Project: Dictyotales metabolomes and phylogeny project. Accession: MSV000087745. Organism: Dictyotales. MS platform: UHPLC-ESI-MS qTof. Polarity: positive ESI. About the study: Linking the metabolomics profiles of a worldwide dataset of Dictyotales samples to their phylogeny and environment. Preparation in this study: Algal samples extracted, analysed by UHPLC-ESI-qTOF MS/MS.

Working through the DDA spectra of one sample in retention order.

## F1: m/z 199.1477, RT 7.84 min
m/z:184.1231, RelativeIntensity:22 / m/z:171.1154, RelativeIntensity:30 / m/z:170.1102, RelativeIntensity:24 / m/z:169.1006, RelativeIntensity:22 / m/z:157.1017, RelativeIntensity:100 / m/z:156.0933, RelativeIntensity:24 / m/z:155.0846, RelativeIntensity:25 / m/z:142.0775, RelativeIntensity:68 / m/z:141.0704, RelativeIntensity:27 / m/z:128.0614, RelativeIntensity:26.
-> Ion formula C15H19+; adduct and structure open. (p = 1.00).
Fragment ions: 128.0614 = C10H8+• | 141.0704 = C11H9+ loss of C4H10 | 142.0775 = C11H10+• | 155.0846 = C12H11+ loss of C3H8 | 156.0933 = C12H12+• | 157.1017 = C12H13+ loss of C3H6 | 169.1006 = C13H13+ loss of C2H6

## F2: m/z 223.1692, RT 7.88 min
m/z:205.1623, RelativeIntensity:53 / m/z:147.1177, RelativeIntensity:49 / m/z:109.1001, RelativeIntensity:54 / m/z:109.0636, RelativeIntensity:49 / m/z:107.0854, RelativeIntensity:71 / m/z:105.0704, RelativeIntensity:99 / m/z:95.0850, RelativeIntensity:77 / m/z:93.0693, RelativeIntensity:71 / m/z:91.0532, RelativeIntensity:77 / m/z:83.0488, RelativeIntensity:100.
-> Ion formula C14H23O2+; adduct and structure open. (p = 0.99).
Fragment ions: 83.0488 = C5H7O+ loss of C9H16O | 91.0532 = C7H7+ loss of C7H16O2 | 93.0693 = C7H9+ loss of C7H14O2 | 95.0850 = C7H11+ loss of C7H12O2 | 105.0704 = C8H9+ loss of C6H14O2 | 107.0854 = C8H11+ loss of C6H12O2 | 109.1001 = C8H13+ loss of C6H10O2 | 147.1177 = C11H15+ loss of C3H8O2

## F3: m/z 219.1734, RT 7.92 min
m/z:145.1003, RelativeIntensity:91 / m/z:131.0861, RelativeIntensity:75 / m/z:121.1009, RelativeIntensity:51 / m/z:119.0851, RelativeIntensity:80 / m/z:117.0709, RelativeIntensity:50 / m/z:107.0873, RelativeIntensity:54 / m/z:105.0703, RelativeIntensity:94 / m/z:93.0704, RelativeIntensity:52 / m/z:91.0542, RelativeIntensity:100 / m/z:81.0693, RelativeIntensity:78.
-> Ion formula C15H23O+; adduct and structure open. (p = 1.00).
Fragment ions: 81.0693 = C6H9+ loss of C9H14O | 91.0542 = C7H7+ loss of C8H16O | 93.0704 = C7H9+ loss of C8H14O | 105.0703 = C8H9+ loss of C7H14O | 119.0851 = C9H11+ loss of C6H12O | 121.1009 = C9H13+ loss of C6H10O | 131.0861 = C10H11+ loss of C5H12O | 145.1003 = C11H13+ loss of C4H10O

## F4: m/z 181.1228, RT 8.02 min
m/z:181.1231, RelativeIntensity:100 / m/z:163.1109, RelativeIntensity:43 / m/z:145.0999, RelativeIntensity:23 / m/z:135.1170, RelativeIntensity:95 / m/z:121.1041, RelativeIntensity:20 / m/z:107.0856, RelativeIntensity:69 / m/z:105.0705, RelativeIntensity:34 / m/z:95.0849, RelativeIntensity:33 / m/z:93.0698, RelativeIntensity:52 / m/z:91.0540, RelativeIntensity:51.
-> C11H17O2+; most likely C11H16O2 as [M+H]+. No structure assigned. (p = 0.97).
Fragment ions: 91.0540 = C7H7+ loss of C4H10O2 | 93.0698 = C7H9+ loss of C4H8O2 | 95.0849 = C7H11+ loss of C4H6O2 | 105.0705 = C8H9+ loss of C3H8O2 | 107.0856 = C8H11+ loss of C3H6O2 | 135.1170 = C10H15+ loss of CH2O2 | 163.1109 = C11H15O+ loss of H2O | 181.1231 = C11H17O2+ precursor
Ranked candidates for C11H16O2 [M+H]+: Dihydroactinidiolide, CC1(C)CCCC2(C)OC(=O)C=C12: 0.14 | other: 0.86

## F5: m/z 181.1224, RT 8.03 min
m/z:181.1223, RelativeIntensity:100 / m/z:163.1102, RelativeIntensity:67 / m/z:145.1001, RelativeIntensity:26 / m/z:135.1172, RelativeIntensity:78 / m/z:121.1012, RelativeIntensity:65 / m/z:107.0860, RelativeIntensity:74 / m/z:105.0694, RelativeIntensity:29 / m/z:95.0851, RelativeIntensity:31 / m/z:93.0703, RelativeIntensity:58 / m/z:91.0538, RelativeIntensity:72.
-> C11H17O2+; most likely C11H16O2 as [M+H]+. No structure assigned. (p = 0.96).
Fragment ions: 91.0538 = C7H7+ loss of C4H10O2 | 93.0703 = C7H9+ loss of C4H8O2 | 95.0851 = C7H11+ loss of C4H6O2 | 105.0694 = C8H9+ loss of C3H8O2 | 107.0860 = C8H11+ loss of C3H6O2 | 121.1012 = C9H13+ loss of C2H4O2 | 135.1172 = C10H15+ loss of CH2O2 | 145.1001 = C11H13+ loss of 2 H2O | 181.1223 = C11H17O2+ precursor
Ranked candidates for C11H16O2 [M+H]+: Dihydroactinidiolide, CC1(C)CCCC2(C)OC(=O)C=C12: 0.14 | other: 0.86

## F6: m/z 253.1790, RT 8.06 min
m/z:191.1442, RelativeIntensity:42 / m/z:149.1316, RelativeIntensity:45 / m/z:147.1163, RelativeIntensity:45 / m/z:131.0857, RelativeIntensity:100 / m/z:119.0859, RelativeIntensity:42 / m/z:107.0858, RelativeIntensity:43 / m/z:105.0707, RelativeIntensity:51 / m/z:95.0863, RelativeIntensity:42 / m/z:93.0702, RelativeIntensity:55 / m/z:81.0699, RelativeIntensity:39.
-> Ion formula C15H25O3+; adduct and structure open. (p = 1.00).
Fragment ions: 81.0699 = C6H9+ loss of C9H16O3 | 93.0702 = C7H9+ loss of C8H16O3 | 95.0863 = C7H11+ loss of C8H14O3 | 105.0707 = C8H9+ loss of C7H16O3 | 107.0858 = C8H11+ loss of C7H14O3 | 119.0859 = C9H11+ loss of C6H14O3 | 131.0857 = C10H11+ loss of C5H14O3 | 147.1163 = C11H15+ loss of C4H10O3 | 149.1316 = C11H17+ loss of C4H8O3

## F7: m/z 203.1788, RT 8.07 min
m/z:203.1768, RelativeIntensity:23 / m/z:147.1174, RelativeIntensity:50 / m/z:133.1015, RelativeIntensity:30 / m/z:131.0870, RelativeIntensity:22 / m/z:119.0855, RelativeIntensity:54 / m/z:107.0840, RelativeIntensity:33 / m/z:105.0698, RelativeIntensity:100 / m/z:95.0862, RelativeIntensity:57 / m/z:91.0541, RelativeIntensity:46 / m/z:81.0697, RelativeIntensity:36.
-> Ion formula C15H23+; adduct and structure open. (p = 1.00).
Fragment ions: 81.0697 = C6H9+ loss of C9H14 | 91.0541 = C7H7+ loss of C8H16 | 95.0862 = C7H11+ loss of C8H12 | 105.0698 = C8H9+ loss of C7H14 | 119.0855 = C9H11+ loss of C6H12 | 133.1015 = C10H13+ loss of C5H10 | 147.1174 = C11H15+ loss of C4H8 | 203.1768 = C15H23+ precursor

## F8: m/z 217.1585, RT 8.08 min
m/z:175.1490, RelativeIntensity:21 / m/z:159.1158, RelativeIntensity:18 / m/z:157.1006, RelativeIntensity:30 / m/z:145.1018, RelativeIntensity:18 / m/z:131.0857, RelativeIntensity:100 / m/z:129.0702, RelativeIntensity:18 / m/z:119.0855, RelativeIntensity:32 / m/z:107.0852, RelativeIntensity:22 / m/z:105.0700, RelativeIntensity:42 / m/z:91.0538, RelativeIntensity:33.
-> Ion formula C15H21O+; adduct and structure open. (p = 1.00).
Fragment ions: 91.0538 = C7H7+ loss of C8H14O | 105.0700 = C8H9+ loss of C7H12O | 107.0852 = C8H11+ loss of C7H10O | 119.0855 = C9H11+ loss of C6H10O | 129.0702 = C10H9+ loss of C5H12O | 131.0857 = C10H11+ loss of C5H10O | 145.1018 = C11H13+ loss of C4H8O | 157.1006 = C12H13+ loss of C3H8O | 159.1158 = C12H15+ loss of C3H6O

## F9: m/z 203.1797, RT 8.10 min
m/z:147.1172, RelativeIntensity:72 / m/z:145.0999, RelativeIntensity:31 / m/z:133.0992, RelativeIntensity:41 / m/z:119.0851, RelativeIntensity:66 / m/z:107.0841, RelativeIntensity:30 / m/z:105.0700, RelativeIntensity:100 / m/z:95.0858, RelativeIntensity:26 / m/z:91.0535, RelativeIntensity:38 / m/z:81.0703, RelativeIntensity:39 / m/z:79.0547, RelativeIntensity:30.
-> Ion formula C15H23+; adduct and structure open. (p = 1.00).
Fragment ions: 79.0547 = C6H7+ loss of C9H16 | 81.0703 = C6H9+ loss of C9H14 | 91.0535 = C7H7+ loss of C8H16 | 95.0858 = C7H11+ loss of C8H12 | 105.0700 = C8H9+ loss of C7H14 | 119.0851 = C9H11+ loss of C6H12 | 147.1172 = C11H15+ loss of C4H8

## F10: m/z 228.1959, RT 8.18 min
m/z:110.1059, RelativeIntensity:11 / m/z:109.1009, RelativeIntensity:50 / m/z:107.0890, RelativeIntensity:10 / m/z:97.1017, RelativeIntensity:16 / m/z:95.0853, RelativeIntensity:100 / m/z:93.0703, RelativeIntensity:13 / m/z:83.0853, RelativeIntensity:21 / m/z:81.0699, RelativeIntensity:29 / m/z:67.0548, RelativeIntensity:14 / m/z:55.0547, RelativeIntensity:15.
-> Ion formula C13H26NO2+; adduct and structure open. (p = 1.00).
Fragment ions: 55.0547 = C4H7+ loss of C9H19NO2 | 67.0548 = C5H7+ loss of C8H19NO2 | 81.0699 = C6H9+ loss of C7H17NO2 | 83.0853 = C6H11+ loss of C7H15NO2 | 93.0703 = C7H9+ loss of C6H17NO2 | 95.0853 = C7H11+ loss of C6H15NO2 | 97.1017 = C7H13+ loss of C6H13NO2 | 109.1009 = C8H13+ loss of C5H13NO2

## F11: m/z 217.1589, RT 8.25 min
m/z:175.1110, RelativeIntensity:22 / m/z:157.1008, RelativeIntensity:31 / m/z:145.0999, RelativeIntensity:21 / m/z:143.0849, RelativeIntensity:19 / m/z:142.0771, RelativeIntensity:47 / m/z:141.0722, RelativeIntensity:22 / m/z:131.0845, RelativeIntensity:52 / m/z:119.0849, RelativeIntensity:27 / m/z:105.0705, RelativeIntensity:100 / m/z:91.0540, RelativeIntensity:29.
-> Ion formula C15H21O+; adduct and structure open. (p = 1.00).
Fragment ions: 91.0540 = C7H7+ loss of C8H14O | 105.0705 = C8H9+ loss of C7H12O | 119.0849 = C9H11+ loss of C6H10O | 131.0845 = C10H11+ loss of C5H10O | 142.0771 = C11H10+• | 143.0849 = C11H11+ loss of C4H10O | 157.1008 = C12H13+ loss of C3H8O | 175.1110 = C12H15O+ loss of C3H6

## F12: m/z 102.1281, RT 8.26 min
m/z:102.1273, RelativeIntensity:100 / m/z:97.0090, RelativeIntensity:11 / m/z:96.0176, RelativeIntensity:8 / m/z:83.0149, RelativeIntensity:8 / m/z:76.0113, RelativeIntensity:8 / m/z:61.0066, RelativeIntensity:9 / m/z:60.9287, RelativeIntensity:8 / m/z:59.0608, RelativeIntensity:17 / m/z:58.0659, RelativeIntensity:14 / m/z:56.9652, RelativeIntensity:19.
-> Not annotated.

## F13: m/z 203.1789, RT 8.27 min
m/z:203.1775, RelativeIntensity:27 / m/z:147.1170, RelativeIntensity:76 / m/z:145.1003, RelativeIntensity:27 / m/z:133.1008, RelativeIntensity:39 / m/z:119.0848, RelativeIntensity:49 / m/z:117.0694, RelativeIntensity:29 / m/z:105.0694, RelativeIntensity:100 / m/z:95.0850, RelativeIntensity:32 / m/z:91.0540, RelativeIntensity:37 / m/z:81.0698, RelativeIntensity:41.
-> Ion formula C15H23+; adduct and structure open. (p = 1.00).
Fragment ions: 81.0698 = C6H9+ loss of C9H14 | 91.0540 = C7H7+ loss of C8H16 | 95.0850 = C7H11+ loss of C8H12 | 105.0694 = C8H9+ loss of C7H14 | 117.0694 = C9H9+ loss of C6H14 | 119.0848 = C9H11+ loss of C6H12 | 133.1008 = C10H13+ loss of C5H10 | 145.1003 = C11H13+ loss of C4H10 | 147.1170 = C11H15+ loss of C4H8 | 203.1775 = C15H23+ precursor

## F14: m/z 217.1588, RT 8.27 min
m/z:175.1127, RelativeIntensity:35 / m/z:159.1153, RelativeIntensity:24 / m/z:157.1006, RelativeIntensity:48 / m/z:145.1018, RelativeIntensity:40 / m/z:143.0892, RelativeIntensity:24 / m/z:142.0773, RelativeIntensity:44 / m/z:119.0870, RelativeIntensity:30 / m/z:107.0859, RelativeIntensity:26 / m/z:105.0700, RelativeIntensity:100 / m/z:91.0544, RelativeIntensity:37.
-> Ion formula C15H21O+; adduct and structure open. Class: Prenol lipids. (p = 1.00).
Fragment ions: 91.0544 = C7H7+ loss of C8H14O | 105.0700 = C8H9+ loss of C7H12O | 107.0859 = C8H11+ loss of C7H10O | 142.0773 = C11H10+• | 145.1018 = C11H13+ loss of C4H8O | 157.1006 = C12H13+ loss of C3H8O

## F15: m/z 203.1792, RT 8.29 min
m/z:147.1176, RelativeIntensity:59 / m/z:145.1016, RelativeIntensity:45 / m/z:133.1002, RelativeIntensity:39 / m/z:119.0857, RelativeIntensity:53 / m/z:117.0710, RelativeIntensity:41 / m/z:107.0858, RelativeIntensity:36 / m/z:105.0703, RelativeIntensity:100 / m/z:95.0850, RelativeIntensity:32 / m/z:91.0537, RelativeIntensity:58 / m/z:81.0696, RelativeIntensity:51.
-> Ion formula C15H23+; adduct and structure open. (p = 1.00).
Fragment ions: 81.0696 = C6H9+ loss of C9H14 | 91.0537 = C7H7+ loss of C8H16 | 95.0850 = C7H11+ loss of C8H12 | 105.0703 = C8H9+ loss of C7H14 | 107.0858 = C8H11+ loss of C7H12 | 119.0857 = C9H11+ loss of C6H12 | 133.1002 = C10H13+ loss of C5H10 | 145.1016 = C11H13+ loss of C4H10 | 147.1176 = C11H15+ loss of C4H8

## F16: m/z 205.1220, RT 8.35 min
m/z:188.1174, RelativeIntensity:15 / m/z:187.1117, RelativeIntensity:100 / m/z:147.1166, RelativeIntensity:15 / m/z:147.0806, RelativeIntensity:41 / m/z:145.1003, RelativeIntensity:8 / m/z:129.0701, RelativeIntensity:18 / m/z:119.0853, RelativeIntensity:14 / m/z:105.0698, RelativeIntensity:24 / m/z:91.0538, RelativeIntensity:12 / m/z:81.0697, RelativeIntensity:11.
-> Ion formula C13H17O2+; adduct and structure open. (p = 1.00).
Fragment ions: 81.0697 = C6H9+ loss of C7H8O2 | 91.0538 = C7H7+ loss of C6H10O2 | 105.0698 = C8H9+ loss of C5H8O2 | 119.0853 = C9H11+ loss of C4H6O2 | 129.0701 = C10H9+ loss of C3H8O2 | 145.1003 = C11H13+ loss of C2H4O2 | 147.0806 = C10H11O+ loss of C3H6O | 147.1166 = C11H15+ loss of C2H2O2 | 187.1117 = C13H15O+ loss of H2O

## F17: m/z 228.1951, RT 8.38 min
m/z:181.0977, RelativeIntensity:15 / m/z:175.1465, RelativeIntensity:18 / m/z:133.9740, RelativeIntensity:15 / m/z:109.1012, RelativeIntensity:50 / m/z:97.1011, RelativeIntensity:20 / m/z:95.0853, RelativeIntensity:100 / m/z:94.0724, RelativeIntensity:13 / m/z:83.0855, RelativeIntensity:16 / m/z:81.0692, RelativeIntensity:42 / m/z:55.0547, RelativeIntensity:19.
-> Ion formula C13H26NO2+; adduct and structure open. (p = 0.99).
Fragment ions: 55.0547 = C4H7+ loss of C9H19NO2 | 81.0692 = C6H9+ loss of C7H17NO2 | 83.0855 = C6H11+ loss of C7H15NO2 | 95.0853 = C7H11+ loss of C6H15NO2 | 97.1011 = C7H13+ loss of C6H13NO2 | 109.1012 = C8H13+ loss of C5H13NO2

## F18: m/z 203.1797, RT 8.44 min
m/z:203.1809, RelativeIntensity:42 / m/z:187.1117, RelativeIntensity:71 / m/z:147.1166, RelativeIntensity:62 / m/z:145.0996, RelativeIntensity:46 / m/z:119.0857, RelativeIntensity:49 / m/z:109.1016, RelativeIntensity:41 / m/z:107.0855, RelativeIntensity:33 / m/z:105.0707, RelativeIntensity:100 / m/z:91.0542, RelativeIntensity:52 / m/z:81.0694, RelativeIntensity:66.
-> Ion formula C15H23+; adduct and structure open. (p = 1.00).
Fragment ions: 81.0694 = C6H9+ loss of C9H14 | 91.0542 = C7H7+ loss of C8H16 | 105.0707 = C8H9+ loss of C7H14 | 107.0855 = C8H11+ loss of C7H12 | 109.1016 = C8H13+ loss of C7H10 | 119.0857 = C9H11+ loss of C6H12 | 147.1166 = C11H15+ loss of C4H8 | 203.1809 = C15H23+ precursor

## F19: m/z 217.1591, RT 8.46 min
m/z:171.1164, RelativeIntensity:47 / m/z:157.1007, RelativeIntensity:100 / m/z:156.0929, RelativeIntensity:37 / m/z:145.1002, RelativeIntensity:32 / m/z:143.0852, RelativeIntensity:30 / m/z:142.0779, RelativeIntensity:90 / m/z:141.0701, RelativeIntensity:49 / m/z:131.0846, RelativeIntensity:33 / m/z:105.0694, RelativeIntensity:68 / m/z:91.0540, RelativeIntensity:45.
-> Ion formula C15H21O+; adduct and structure open. (p = 1.00).
Fragment ions: 91.0540 = C7H7+ loss of C8H14O | 105.0694 = C8H9+ loss of C7H12O | 131.0846 = C10H11+ loss of C5H10O | 142.0779 = C11H10+• | 143.0852 = C11H11+ loss of C4H10O | 145.1002 = C11H13+ loss of C4H8O | 156.0929 = C12H12+• | 157.1007 = C12H13+ loss of C3H8O | 171.1164 = C13H15+ loss of C2H6O

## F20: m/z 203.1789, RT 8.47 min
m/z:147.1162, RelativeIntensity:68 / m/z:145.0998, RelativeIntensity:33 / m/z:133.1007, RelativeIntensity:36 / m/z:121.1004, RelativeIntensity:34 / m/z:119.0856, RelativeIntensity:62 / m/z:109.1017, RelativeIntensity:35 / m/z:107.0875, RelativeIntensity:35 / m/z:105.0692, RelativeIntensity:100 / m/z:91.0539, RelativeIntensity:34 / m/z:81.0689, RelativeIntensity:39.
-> Ion formula C15H23+; adduct and structure open. (p = 1.00).
Fragment ions: 81.0689 = C6H9+ loss of C9H14 | 91.0539 = C7H7+ loss of C8H16 | 105.0692 = C8H9+ loss of C7H14 | 109.1017 = C8H13+ loss of C7H10 | 119.0856 = C9H11+ loss of C6H12 | 121.1004 = C9H13+ loss of C6H10 | 133.1007 = C10H13+ loss of C5H10 | 147.1162 = C11H15+ loss of C4H8

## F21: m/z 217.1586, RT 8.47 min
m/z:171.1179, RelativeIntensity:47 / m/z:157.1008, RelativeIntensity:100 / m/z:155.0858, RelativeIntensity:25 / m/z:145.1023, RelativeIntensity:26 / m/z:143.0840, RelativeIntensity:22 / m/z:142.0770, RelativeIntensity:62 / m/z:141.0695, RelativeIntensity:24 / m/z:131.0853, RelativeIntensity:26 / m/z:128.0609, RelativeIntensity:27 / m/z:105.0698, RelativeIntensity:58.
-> Ion formula C15H21O+; adduct and structure open. (p = 1.00).
Fragment ions: 105.0698 = C8H9+ loss of C7H12O | 131.0853 = C10H11+ loss of C5H10O | 142.0770 = C11H10+• | 155.0858 = C12H11+ loss of C3H10O | 157.1008 = C12H13+ loss of C3H8O

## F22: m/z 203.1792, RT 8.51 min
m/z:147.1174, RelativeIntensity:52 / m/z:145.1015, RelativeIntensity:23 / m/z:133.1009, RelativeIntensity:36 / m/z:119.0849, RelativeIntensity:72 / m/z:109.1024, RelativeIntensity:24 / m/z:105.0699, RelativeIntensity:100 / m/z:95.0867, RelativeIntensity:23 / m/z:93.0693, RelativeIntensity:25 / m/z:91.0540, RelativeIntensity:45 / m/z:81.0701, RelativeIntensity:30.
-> Ion formula C15H23+; adduct and structure open. (p = 0.99).
Fragment ions: 81.0701 = C6H9+ loss of C9H14 | 91.0540 = C7H7+ loss of C8H16 | 93.0693 = C7H9+ loss of C8H14 | 105.0699 = C8H9+ loss of C7H14 | 119.0849 = C9H11+ loss of C6H12 | 133.1009 = C10H13+ loss of C5H10 | 145.1015 = C11H13+ loss of C4H10 | 147.1174 = C11H15+ loss of C4H8

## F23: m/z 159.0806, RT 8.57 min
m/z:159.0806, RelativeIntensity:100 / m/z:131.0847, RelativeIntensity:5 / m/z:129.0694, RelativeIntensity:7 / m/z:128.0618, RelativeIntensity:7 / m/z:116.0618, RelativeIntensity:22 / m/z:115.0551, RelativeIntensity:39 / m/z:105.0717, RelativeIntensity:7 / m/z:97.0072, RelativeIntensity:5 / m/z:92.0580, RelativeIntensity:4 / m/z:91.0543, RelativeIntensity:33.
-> Ion formula C11H11O+; adduct and structure open. Possibly formed in the source. (p = 0.98).
Fragment ions: 91.0543 = C7H7+ loss of C4H4O | 115.0551 = C9H7+ loss of C2H4O | 116.0618 = C9H8+• | 128.0618 = C10H8+• | 129.0694 = C10H9+ loss of CH2O | 131.0847 = C10H11+ loss of CO | 159.0806 = C11H11O+ precursor

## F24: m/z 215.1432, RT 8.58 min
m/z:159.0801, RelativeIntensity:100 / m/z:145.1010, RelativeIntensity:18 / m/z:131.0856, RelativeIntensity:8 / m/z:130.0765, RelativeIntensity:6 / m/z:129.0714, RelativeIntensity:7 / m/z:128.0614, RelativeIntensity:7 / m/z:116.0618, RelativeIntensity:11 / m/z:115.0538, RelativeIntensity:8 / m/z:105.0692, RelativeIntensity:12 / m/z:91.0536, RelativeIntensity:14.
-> Ion formula C15H19O+; adduct and structure open. (p = 1.00).
Fragment ions: 91.0536 = C7H7+ loss of C8H12O | 105.0692 = C8H9+ loss of C7H10O | 115.0538 = C9H7+ loss of C6H12O | 116.0618 = C9H8+• | 131.0856 = C10H11+ loss of C5H8O | 145.1010 = C11H13+ loss of C4H6O | 159.0801 = C11H11O+ loss of C4H8
Ranked candidates for C15H18O [M+H]+: Pyrocurzerenone, dihydro-, Cc1cc2occ(C)c2c2c1CCC(C)C2: 0.05 | Farfugin A, Cc1cc2occ(C)c2c2c1CCCC2C: 0.05 | other: 0.90

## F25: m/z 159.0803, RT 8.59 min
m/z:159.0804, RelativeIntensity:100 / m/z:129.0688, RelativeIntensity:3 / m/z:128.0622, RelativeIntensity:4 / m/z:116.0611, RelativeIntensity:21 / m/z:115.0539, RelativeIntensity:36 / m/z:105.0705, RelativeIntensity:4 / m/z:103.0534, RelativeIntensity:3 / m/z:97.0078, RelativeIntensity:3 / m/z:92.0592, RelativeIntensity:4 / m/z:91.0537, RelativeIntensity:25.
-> Ion formula C11H11O+; adduct and structure open. (p = 1.00).
Fragment ions: 91.0537 = C7H7+ loss of C4H4O | 103.0534 = C8H7+ loss of C3H4O | 105.0705 = C8H9+ loss of C3H2O | 115.0539 = C9H7+ loss of C2H4O | 116.0611 = C9H8+• | 129.0688 = C10H9+ loss of CH2O | 159.0804 = C11H11O+ precursor

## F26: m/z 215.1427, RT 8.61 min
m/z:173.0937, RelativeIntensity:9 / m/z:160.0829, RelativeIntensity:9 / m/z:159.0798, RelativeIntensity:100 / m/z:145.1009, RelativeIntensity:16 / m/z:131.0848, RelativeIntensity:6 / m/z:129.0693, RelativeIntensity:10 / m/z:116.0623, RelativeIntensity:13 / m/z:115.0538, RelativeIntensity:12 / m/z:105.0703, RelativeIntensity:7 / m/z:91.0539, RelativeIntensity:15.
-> Ion formula C15H19O+; adduct and structure open. (p = 1.00).
Fragment ions: 91.0539 = C7H7+ loss of C8H12O | 105.0703 = C8H9+ loss of C7H10O | 115.0538 = C9H7+ loss of C6H12O | 116.0623 = C9H8+• | 129.0693 = C10H9+ loss of C5H10O | 131.0848 = C10H11+ loss of C5H8O | 145.1009 = C11H13+ loss of C4H6O | 159.0798 = C11H11O+ loss of C4H8

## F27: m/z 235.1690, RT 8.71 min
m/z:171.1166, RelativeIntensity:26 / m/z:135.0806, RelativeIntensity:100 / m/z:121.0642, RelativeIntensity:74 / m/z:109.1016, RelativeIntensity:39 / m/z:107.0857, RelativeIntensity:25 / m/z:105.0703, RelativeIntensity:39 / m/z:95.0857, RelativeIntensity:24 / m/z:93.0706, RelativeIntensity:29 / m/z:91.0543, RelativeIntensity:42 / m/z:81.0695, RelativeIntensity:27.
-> Ion formula C15H23O2+; adduct and structure open. (p = 1.00).
Fragment ions: 81.0695 = C6H9+ loss of C9H14O2 | 91.0543 = C7H7+ loss of C8H16O2 | 93.0706 = C7H9+ loss of C8H14O2 | 95.0857 = C7H11+ loss of C8H12O2 | 105.0703 = C8H9+ loss of C7H14O2 | 107.0857 = C8H11+ loss of C7H12O2 | 109.1016 = C8H13+ loss of C7H10O2 | 121.0642 = C8H9O+ loss of C7H14O | 135.0806 = C9H11O+ loss of C6H12O | 171.1166 = C13H15+ loss of C2H8O2

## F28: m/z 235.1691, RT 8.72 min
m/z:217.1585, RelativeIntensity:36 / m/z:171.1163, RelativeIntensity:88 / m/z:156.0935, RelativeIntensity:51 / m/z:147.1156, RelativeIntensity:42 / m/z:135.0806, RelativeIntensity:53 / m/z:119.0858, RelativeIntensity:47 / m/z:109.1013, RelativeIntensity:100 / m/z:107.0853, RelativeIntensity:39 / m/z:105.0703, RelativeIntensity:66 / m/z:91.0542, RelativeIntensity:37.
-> Ion formula C15H23O2+; adduct and structure open. (p = 1.00).
Fragment ions: 91.0542 = C7H7+ loss of C8H16O2 | 105.0703 = C8H9+ loss of C7H14O2 | 107.0853 = C8H11+ loss of C7H12O2 | 109.1013 = C8H13+ loss of C7H10O2 | 119.0858 = C9H11+ loss of C6H12O2 | 135.0806 = C9H11O+ loss of C6H12O | 156.0935 = C12H12+• | 171.1163 = C13H15+ loss of C2H8O2 | 217.1585 = C15H21O+ loss of H2O

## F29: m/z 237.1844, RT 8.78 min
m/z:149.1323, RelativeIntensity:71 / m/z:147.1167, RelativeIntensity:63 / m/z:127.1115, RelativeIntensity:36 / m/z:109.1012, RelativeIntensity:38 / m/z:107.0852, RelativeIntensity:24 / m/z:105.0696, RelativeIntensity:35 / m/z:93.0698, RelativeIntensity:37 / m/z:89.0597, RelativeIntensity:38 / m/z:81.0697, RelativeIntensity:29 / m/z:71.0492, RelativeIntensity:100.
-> Ion formula C15H25O2+; adduct and structure open. (p = 1.00).
Fragment ions: 71.0492 = C4H7O+ loss of C11H18O | 81.0697 = C6H9+ loss of C9H16O2 | 93.0698 = C7H9+ loss of C8H16O2 | 105.0696 = C8H9+ loss of C7H16O2 | 107.0852 = C8H11+ loss of C7H14O2 | 109.1012 = C8H13+ loss of C7H12O2 | 127.1115 = C8H15O+ loss of C7H10O | 147.1167 = C11H15+ loss of C4H10O2 | 149.1323 = C11H17+ loss of C4H8O2

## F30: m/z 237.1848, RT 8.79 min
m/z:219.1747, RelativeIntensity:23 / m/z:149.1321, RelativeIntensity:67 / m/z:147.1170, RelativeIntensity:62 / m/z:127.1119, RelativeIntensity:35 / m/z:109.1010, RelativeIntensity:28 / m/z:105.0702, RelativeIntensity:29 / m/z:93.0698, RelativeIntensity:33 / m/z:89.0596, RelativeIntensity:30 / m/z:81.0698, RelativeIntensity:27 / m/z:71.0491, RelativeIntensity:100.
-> Ion formula C15H25O2+; adduct and structure open. (p = 1.00).
Fragment ions: 71.0491 = C4H7O+ loss of C11H18O | 81.0698 = C6H9+ loss of C9H16O2 | 93.0698 = C7H9+ loss of C8H16O2 | 105.0702 = C8H9+ loss of C7H16O2 | 109.1010 = C8H13+ loss of C7H12O2 | 127.1119 = C8H15O+ loss of C7H10O | 147.1170 = C11H15+ loss of C4H10O2 | 149.1321 = C11H17+ loss of C4H8O2 | 219.1747 = C15H23O+ loss of H2O
